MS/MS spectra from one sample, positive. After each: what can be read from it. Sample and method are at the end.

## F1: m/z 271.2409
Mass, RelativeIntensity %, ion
81.0699, 16, C6H9+ loss of C14H22
95.0855, 25, C7H11+ loss of C13H20
107.0855, 17, C8H11+ loss of C12H20
109.1012, 25, C8H13+ loss of C12H18
119.0854, 12, C9H11+ loss of C11H20
121.1012, 17, C9H13+ loss of C11H18
123.1167, 12, C9H15+ loss of C11H16
133.1012, 23, C10H13+ loss of C10H18
135.1167, 16, C10H15+ loss of C10H16
147.1168, 15, C11H15+ loss of C9H16
149.1326, 17, C11H17+ loss of C9H14
159.1168, 13, C12H15+ loss of C8H16
161.1325, 24, C12H17+ loss of C8H14
163.1481, 15, C12H19+ loss of C8H12
175.1482, 16, C13H19+ loss of C7H12
201.1635, 16, C15H21+ loss of C5H10
215.1793, 21, C16H23+ loss of C4H8
271.2416, 100, precursor
Assignment: Ion formula C20H31+; adduct and structure open. tR 4.7 min.

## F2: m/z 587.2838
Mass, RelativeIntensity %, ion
283.1440, 3, 
297.1231, 9, C17H17N2O3+
299.1379, 4, 
331.1681, 3, 
344.1749, 9, C22H22N3O+
346.1910, 17, C22H24N3O+
360.2065, 39, C23H26N3O+
390.1807, 19, C23H24N3O3+ loss of C10H15NO3
403.1889, 10, C24H25N3O3+•
404.1965, 24, C24H26N3O3+ loss of C9H13NO3
418.2115, 2, 
419.2196, 23, C25H29N3O3+•
445.1990, 10, 
462.2016, 100, C26H28N3O5+ loss of C7H11NO
463.2096, 36, C26H29N3O5+•
464.2172, 12, C26H30N3O5+ loss of C7H9NO
Assignment: Ion C33H39N4O6+, likely [M+H]+ of C33H38N4O6; structure open. Class: Tetrapyrroles and derivatives. tR 4.8 min.
Candidates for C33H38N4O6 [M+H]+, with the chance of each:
C=CC1=C(C)C(=O)NC1=CC1=NC(=Cc2[nH]c(CC3NC(=O)C(CC)=C3C)c(C)c2CCC(=O)O)C(CCC(=O)O)=C1C (in silico) 0.12
not listed 0.88

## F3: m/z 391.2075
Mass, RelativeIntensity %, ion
57.0701, 3, C4H9+
71.0857, 3, C5H11+
99.9329, 1, 
139.0366, 11, C5H8NaO3+
149.0235, 25, C8H5O3+
163.1104, 1, 
167.0343, 1, C8H7O4+
186.9179, 1, 
195.0267, 4, C7H8NaO5+ loss of C13H24O
257.1511, 3, C15H22NaO2+ loss of C5H10O4
275.1619, 5, C15H24NaO3+ loss of C5H8O3
329.2061, 5, 
355.1865, 2, 
372.1879, 1, 
373.1983, 10, C20H30NaO5+ loss of H2O
391.2090, 100, precursor
Assignment: Ion C20H32NaO6+, likely [M+Na]+ of C20H32O6; structure open. tR 4.6 min.

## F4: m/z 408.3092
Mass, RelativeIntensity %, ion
71.0493, 8, C4H7O+
100.0756, 67, C5H10NO+
107.0853, 8, C8H11+
109.1012, 8, C8H13+
135.1169, 6, C10H15+
145.1015, 7, C11H13+
147.1169, 6, C11H15+
159.1165, 8, C12H15+
199.1480, 16, C15H19+
213.1643, 17, C16H21+ loss of C8H21NO4
219.1378, 44, C14H19O2+ loss of C10H23NO2
220.1414, 20, 
227.1434, 8, 
295.2421, 27, C22H31+ loss of C2H11NO4
319.2413, 42, C24H31+ loss of H11NO4
337.2518, 100, C24H33O+ loss of H9NO3
354.2800, 23, C24H36NO+ loss of 3 H2O
390.3009, 9, C24H40NO3+ loss of H2O
Assignment: Ion formula C24H42NO4+; adduct and structure open. tR 4.5 min.

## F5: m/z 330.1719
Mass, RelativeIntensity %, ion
57.0702, 18, C4H9+
67.0544, 9, C5H7+
71.0855, 22, C5H11+
81.0698, 15, C6H9+
88.0392, 18, C3H6NO2+
96.0443, 10, C5H6NO+
123.1166, 13, C9H15+
139.0212, 15, C7H7OS+ loss of C9H21NO3
141.1273, 69, C9H17O+ loss of C7H11NO3S
161.1324, 9, C12H17+ loss of C4H11NO4S
208.1694, 100, C13H22NO+ loss of C3H6O3S
209.1534, 34, C13H21O2+ loss of C3H7NO2S
225.1305, 84, C13H21OS+ loss of C3H7NO3
226.1799, 55, C13H24NO2+ loss of C3H4O2S
244.1368, 18, C12H22NO2S+ loss of C4H6O2
266.1571, 19, C15H24NOS+ loss of CH2O2 + H2O
284.1667, 8, 
330.1728, 47, precursor
Assignment: Ion formula C16H28NO4S+; adduct and structure open. tR 4.8 min.

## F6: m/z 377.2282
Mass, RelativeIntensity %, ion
139.0366, 23, C5H8NaO3+
139.9900, 3, 
141.9869, 2, 
205.1199, 1, 
223.0939, 2, C10H16NaO4+ loss of C10H18O
243.1718, 5, C15H24NaO+ loss of C5H10O4
261.1542, 1, 
261.1823, 29, C15H26NaO2+ loss of C5H8O3
315.2292, 2, C19H32NaO2+ loss of CH2O3
316.1209, 3, 
317.1274, 1, 
341.2081, 7, 
354.0834, 1, 
359.2189, 21, C20H32NaO4+ loss of H2O
377.2296, 100, precursor
Assignment: Ion C20H34NaO5+, likely [M+Na]+ of C20H34O5; structure open. tR 4.7 min.

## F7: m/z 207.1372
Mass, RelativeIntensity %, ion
79.0543, 2, 
81.0699, 2, 
84.9597, 13, 
91.0542, 4, 
93.0698, 13, C7H9+ loss of C6H10O2
95.0855, 3, 
105.0699, 16, C8H9+ loss of C5H10O2
115.9639, 3, 
119.0856, 15, C9H11+ loss of C4H8O2
125.9863, 6, 
131.0857, 4, C10H11+ loss of C3H8O2
133.1011, 100, C10H13+ loss of C3H6O2
143.9968, 4, 
161.1324, 22, C12H17+ loss of CH2O2
171.1166, 3, 
189.1273, 13, C13H17O+ loss of H2O
207.1378, 18, precursor
Assignment: Ion formula C13H19O2+; adduct and structure open. tR 4.8 min.

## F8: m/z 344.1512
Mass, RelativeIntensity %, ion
108.0112, 2, 
123.0804, 2, 
135.0803, 3, 
177.1273, 25, C12H17O+ loss of C4H9NO4S
191.1429, 12, C13H19O+ loss of C3H7NO4S
193.1586, 100, C13H21O+ loss of C3H5NO4S
219.1378, 51, C14H19O2+ loss of C2H7NO3S
302.1415, 8, C14H24NO4S+ loss of C2H2O
326.1409, 3, 
344.1520, 17, precursor
Assignment: Ion formula probably C16H26NO5S+. tR 4.5 min.

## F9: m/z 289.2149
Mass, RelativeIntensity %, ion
81.0698, 31, C6H9+
95.0856, 28, C7H11+ loss of C12H18O2
105.0701, 21, C8H9+ loss of C11H20O2
107.0855, 91, C8H11+ loss of C11H18O2
109.1012, 26, C8H13+ loss of C11H16O2
119.0854, 18, C9H11+ loss of C10H18O2
121.1012, 31, C9H13+ loss of C10H16O2
133.1012, 23, C10H13+ loss of C9H16O2
135.1165, 22, C10H15+ loss of C9H14O2
147.1168, 35, C11H15+ loss of C8H14O2
161.1325, 27, C12H17+ loss of C7H12O2
175.1479, 47, C13H19+ loss of C6H10O2
193.1223, 33, C12H17O2+ loss of C7H12
213.1639, 19, C16H21+ loss of C3H8O2
215.1793, 100, C16H23+ loss of C3H6O2
253.1946, 26, C19H25+ loss of 2 H2O
271.2053, 45, C19H27O+ loss of H2O
289.2157, 88, precursor
Assignment: Ion formula C19H29O2+; adduct and structure open. tR 4.8 min.

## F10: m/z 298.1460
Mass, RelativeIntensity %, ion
79.0542, 2, 
84.0444, 15, C4H6NO+
88.0393, 12, C3H6NO2+
93.0698, 6, C7H9+
107.0854, 8, C8H11+ loss of C7H13NO3S
122.0270, 5, C3H8NO2S+ loss of C12H16O
130.0498, 100, C5H8NO3+ loss of C10H16S
135.1167, 42, C10H15+ loss of C5H9NO3S
164.0374, 3, 
167.0888, 4, 
169.1045, 6, C10H17S+ loss of C5H7NO3
239.1093, 2, 
298.1463, 2, precursor
Assignment: Ion formula C15H24NO3S+; adduct and structure open. Another ion of the same compound would help confirm this. tR 4.5 min.

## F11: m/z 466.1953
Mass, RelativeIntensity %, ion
105.0696, 7, C8H9+
106.0651, 8, C7H8N+
160.0426, 28, 
163.0867, 10, C9H11N2O+
189.1900, 6, 
285.1230, 39, C16H17N2O3+ loss of C9H11NO3
297.1219, 6, 
304.1171, 36, C16H18NO5+ loss of C9H10N2O
388.1563, 6, 
393.1654, 9, 
402.4933, 6, 
406.1759, 73, C23H24N3O4+ loss of C2H4O2
466.1964, 100, precursor
Assignment: Ion C25H28N3O6+, likely [M+H]+ of C25H27N3O6; structure open. tR 4.8 min.
Candidates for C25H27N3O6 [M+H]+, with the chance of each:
Uroerythrin, C=CC1=C(C)C(=O)N=C1C=c1[nH]c(=Cc2[nH]c(O)c(C)c2CCC(=O)O)c(CCC(=O)O)c1C 0.28
C=CC1=C(C)C(=Cc2[nH]c(C=C3NC(=O)C(C)=C3CCC(=O)O)c(CCC(=O)O)c2C)NC1=O 0.22
not listed 0.50

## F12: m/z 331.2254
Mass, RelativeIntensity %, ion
88.0216, 7, 
107.0855, 5, C8H11+
109.1012, 5, C8H13+
116.0530, 19, 
121.1012, 5, C9H13+
147.1164, 5, C11H15+ loss of C10H16O3
149.1326, 5, C11H17+ loss of C10H14O3
159.1169, 5, C12H15+ loss of C9H16O3
161.0959, 10, C11H13O+ loss of C10H18O2
163.1112, 5, C11H15O+ loss of C10H16O2
175.1116, 11, C12H15O+ loss of C9H16O2
187.1121, 5, C13H15O+ loss of C8H16O2
253.1950, 31, C19H25+ loss of C2H6O3
271.2054, 58, C19H27O+ loss of C2H4O2
283.2054, 9, C20H27O+ loss of CH4O2
295.2050, 17, C21H27O+ loss of 2 H2O
313.2158, 17, C21H29O2+ loss of H2O
331.2270, 100, precursor
Assignment: Ion formula C21H31O3+; adduct and structure open. tR 4.5 min.
Candidates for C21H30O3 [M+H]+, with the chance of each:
CC(=O)OC1CCC2(C)C(CCC3C4=CCC(=O)C4(C)CCC32)C1 0.07
CC(=O)OC1CCC2(C)C(CCC3C4=CC(=O)CC4(C)CCC32)C1 0.07
CC(=O)OC1CCC2(C)C(CCC3C4CCC(=O)C(C)=C4CC32)C1 0.05
CC(=O)OC1CCC2(C)C3=CC(=O)C4(C)CCCC4C3CCC2C1 0.04
not listed 0.77

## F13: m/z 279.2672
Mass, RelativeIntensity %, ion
57.0702, 17, C4H9+
69.0700, 55, C5H9+
81.0699, 53, C6H9+ loss of C13H26O
83.0855, 20, C6H11+ loss of C13H24O
95.0854, 63, C7H11+ loss of C12H24O
97.1012, 26, C7H13+ loss of C12H22O
107.0854, 12, C8H11+ loss of C11H24O
109.1012, 54, C8H13+ loss of C11H22O
111.1168, 26, C8H15+ loss of C11H20O
121.1011, 17, C9H13+ loss of C10H22O
123.1168, 38, C9H15+ loss of C10H20O
135.1167, 24, C10H15+ loss of C9H20O
137.1324, 32, C10H17+ loss of C9H18O
139.1116, 15, C9H15O+ loss of C10H20
149.0234, 12, 
149.1323, 19, C11H17+ loss of C8H18O
191.1794, 30, C14H23+ loss of C5H12O
279.2680, 100, precursor
Assignment: Ion formula C19H35O+; adduct and structure open. tR 4.5 min.

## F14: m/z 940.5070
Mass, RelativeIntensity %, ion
71.0492, 47, C4H7O+
81.0700, 18, C6H9+
83.0491, 21, C5H7O+
85.0284, 100, C4H5O2+
95.0856, 20, C7H11+
105.0699, 14, C8H9+
107.0857, 16, C8H11+
109.1011, 25, C8H13+
111.0439, 21, C6H7O2+
121.1011, 20, C9H13+
129.0546, 47, C6H9O3+
135.1168, 13, C10H15+
147.0654, 22, C6H11O4+
149.1327, 16, C11H17+
159.1174, 18, C12H15+
161.1328, 13, C12H17+
215.1790, 13, C16H23+
239.0919, 13, C12H15O5+
Assignment: [M+NH4]+ of C44H74O20: Hexsose-deoxyHexose + Hexsose-deoxyHexose + C20H32, C=CC(C)(CCC=C(C)CCC=C(C)CCC=C(C)COC1OC(COC2OC(C)C(O)C(O)C2O)C(O)C(O)C1O)OC1OC(CO)C(OC2OC(C)C(O)C(O)C2O)C(O)C1O, or an isomer much like it. Class: Prenol lipids. tR 4.7 min.

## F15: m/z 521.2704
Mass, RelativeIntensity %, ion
201.0368, 29, C6H10NaO6+
203.0525, 100, C6H12NaO6+
341.2079, 15, C20H30NaO3+ loss of C6H12O6
343.2235, 3, 
359.2082, 3, 
407.2389, 4, 
521.2698, 14, precursor
Assignment: Ion C26H42NaO9+, likely [M+Na]+ of C26H42O9; structure open. tR 4.8 min.

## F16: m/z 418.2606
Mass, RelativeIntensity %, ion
67.0546, 12, C5H7+
81.0699, 26, C6H9+
95.0855, 33, C7H11+
109.1014, 14, C8H13+
122.0273, 10, C3H8NO2S+
123.1168, 12, C9H15+
135.1166, 7, C10H15+
137.1324, 20, C10H17+
149.1324, 7, C11H17+
167.0703, 8, C9H11O3+
173.1321, 11, C13H17+
209.1534, 9, C13H21O2+
261.2210, 7, C18H29O+ loss of C3H11NO4S
277.2169, 14, C18H29O2+ loss of C3H11NO3S
279.2317, 100, C18H31O2+ loss of C3H9NO3S
293.1938, 8, C18H29OS+ loss of C3H11NO4
311.2037, 17, C18H31O2S+ loss of C3H9NO3
400.2509, 9, C21H38NO4S+ loss of H2O
Assignment: Ion C21H40NO5S+, likely [M+H]+ of C21H39NO5S; structure open. tR 4.6 min.
Candidates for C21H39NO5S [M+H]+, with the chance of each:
CCCCCC(O)C(CC=CCCCCCCCC(=O)O)SCC(N)C(=O)O (in silico) 0.12
not listed 0.88

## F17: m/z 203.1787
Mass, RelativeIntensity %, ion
69.0700, 3, C5H9+ loss of C10H14
81.0699, 20, C6H9+ loss of C9H14
93.0698, 8, C7H9+ loss of C8H14
95.0855, 25, C7H11+ loss of C8H12
105.0698, 9, C8H9+ loss of C7H14
107.0854, 22, C8H11+ loss of C7H12
109.1012, 24, C8H13+ loss of C7H10
119.0855, 8, C9H11+ loss of C6H12
121.1012, 13, C9H13+ loss of C6H10
121.9577, 4, 
123.1168, 5, C9H15+ loss of C6H8
133.1011, 14, C10H13+ loss of C5H10
147.1168, 25, C11H15+ loss of C4H8
161.1324, 8, C12H17+ loss of C3H6
163.0180, 7, 
175.1481, 7, C13H19+ loss of C2H4
184.2061, 3, 
203.1793, 100, precursor
Assignment: Ion formula C15H23+; adduct and structure open. tR 4.8 min.

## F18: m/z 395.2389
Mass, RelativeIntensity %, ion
139.0366, 4, C5H8NaO3+
279.1929, 45, C15H28NaO3+ loss of C5H8O3
328.1243, 1, 
377.2302, 10, C20H34NaO5+ loss of H2O
395.2402, 100, precursor
Assignment: Ion formula C20H36NaO6+; adduct and structure open. tR 4.5 min.

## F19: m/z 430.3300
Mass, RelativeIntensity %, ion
100.0755, 2, C5H10NO+
119.0854, 1, 
121.0649, 3, C8H9O+
161.0962, 4, C11H13O+
161.1324, 3, C12H17+
165.0911, 5, C10H13O2+
178.1227, 1, 
179.1066, 3, C11H15O2+
255.2105, 4, C19H27+ loss of C8H17NO3
273.2210, 30, C19H29O+ loss of C8H15NO2
383.2940, 44, C26H39O2+ loss of CH5NO
401.3063, 4, C26H41O3+ loss of CH3N
412.3235, 3, 
430.3313, 100, precursor
Assignment: Ion formula probably C27H44NO3+. Possibly formed in the source. tR 4.6 min.

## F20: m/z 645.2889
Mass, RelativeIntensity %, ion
136.0757, 18, C8H10NO+
138.0912, 17, C8H12NO+
166.0862, 53, C9H12NO2+
204.0654, 51, C11H10NO3+
284.1154, 13, C16H16N2O3+•
285.1229, 32, C16H17N2O3+
297.1228, 19, C17H17N2O3+
325.1178, 42, C18H17N2O4+
327.1333, 17, C18H19N2O4+
337.1177, 100, C19H17N2O4+
430.1745, 13, C22H26N2O7+•
432.1913, 14, C25H26N3O4+
448.1841, 14, C22H28N2O8+•
449.1937, 37, C25H27N3O5+•
450.2016, 40, C25H28N3O5+ loss of C10H13NO3
460.1855, 13, C26H26N3O5+ loss of C9H15NO3
476.1815, 11, C26H26N3O6+ loss of C9H15NO2
490.1958, 19, C27H28N3O6+ loss of C8H13NO2
Assignment: Ion C35H41N4O8+, likely [M+H]+ of C35H40N4O8; structure open. tR 4.8 min.
Candidates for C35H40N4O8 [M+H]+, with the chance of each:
C=CC1=C(C)C(Cc2[nH]c(C3c4[nH]c(Cc5[nH]c(C=O)c(C)c5CCO)c(C)c4C(=O)C3C(=O)OC)c(CCC(=O)O)c2C)NC1=O 0.48
not listed 0.52

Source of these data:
Organism or sample type: Ursus arctos
MS platform: Q Exactive
Preparation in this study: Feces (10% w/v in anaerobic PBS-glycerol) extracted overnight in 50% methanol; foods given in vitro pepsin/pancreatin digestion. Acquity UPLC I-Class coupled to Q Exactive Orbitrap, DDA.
Extract: 50% methanol
Method: LC-MS/MS, Q Exactive, DDA
Material: feces
Study: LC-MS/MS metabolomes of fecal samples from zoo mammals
Keywords: Feces
